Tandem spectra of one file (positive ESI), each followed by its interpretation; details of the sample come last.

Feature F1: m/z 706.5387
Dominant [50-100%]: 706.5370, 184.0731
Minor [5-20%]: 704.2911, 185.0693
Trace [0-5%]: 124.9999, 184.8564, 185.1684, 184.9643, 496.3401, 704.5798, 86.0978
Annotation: [M+H]+ of PC 30:0, C38H76NO8P (rule-based lipid annotation). Sum composition; the individual chains are not resolved. RT = 349 s.
Peak assignments: 706.5370 C38H77NO8P+ (precursor) | 496.3401 C24H51NO7P+ | 184.0731 C5H15NO4P+ | 124.9999 C2H6O4P+

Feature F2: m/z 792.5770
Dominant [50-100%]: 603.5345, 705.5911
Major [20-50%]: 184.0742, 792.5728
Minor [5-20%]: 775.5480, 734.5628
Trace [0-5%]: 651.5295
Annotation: phosphatidylglycerol (or its isomer BMP); PG 36:2; C42H79O10P; [M+NH4]+. RT = 362 s.
Peak assignments: 792.5728 C42H83NO10P+ (precursor) | 775.5480 C42H80O10P+ (loss of NH3) | 603.5345 C39H71O4+

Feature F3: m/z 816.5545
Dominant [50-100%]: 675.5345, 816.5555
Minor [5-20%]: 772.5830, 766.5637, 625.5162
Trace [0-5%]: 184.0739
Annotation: Lipid: PE 42:8 (C47H78NO8P, [M+H]+). RT = 388 s.
Peak assignments: 816.5555 C47H79NO8P+ (precursor) | 675.5345 C45H71O4+

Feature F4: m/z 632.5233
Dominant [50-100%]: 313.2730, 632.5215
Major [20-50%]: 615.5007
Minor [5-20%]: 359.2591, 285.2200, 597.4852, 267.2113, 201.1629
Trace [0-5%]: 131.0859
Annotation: Level 3: DG 16:0_20:5 | C39H66O5 | [M+NH4]+. Double-bond positions are not determined. RT = 430 s.
Peak assignments: 632.5215 C39H70NO5+ (precursor) | 615.5007 C39H67O5+ (loss of NH3) | 597.4852 C39H65O4+ (loss of H2O + NH3) | 359.2591 C23H35O3+ | 313.2730 C19H37O3+ | 285.2200 C20H29O+ | 267.2113 C20H27+ | 201.1629 C15H21+

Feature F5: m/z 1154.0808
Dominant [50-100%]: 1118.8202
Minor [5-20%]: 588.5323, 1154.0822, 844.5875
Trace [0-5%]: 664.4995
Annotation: No confident match or formula. RT = 447 s

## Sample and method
Sample origin: Mus musculus
Sample metadata: sex: female; material: retinal tissue; time: 1 year old; method: QTOF positive mode
Dataset: Metabolomics Workbench ST000681 - GNPS - Retinal tissue knockout to study efflux of cholesterol (AGCA1/G1 double KO - TY and LysM cre)
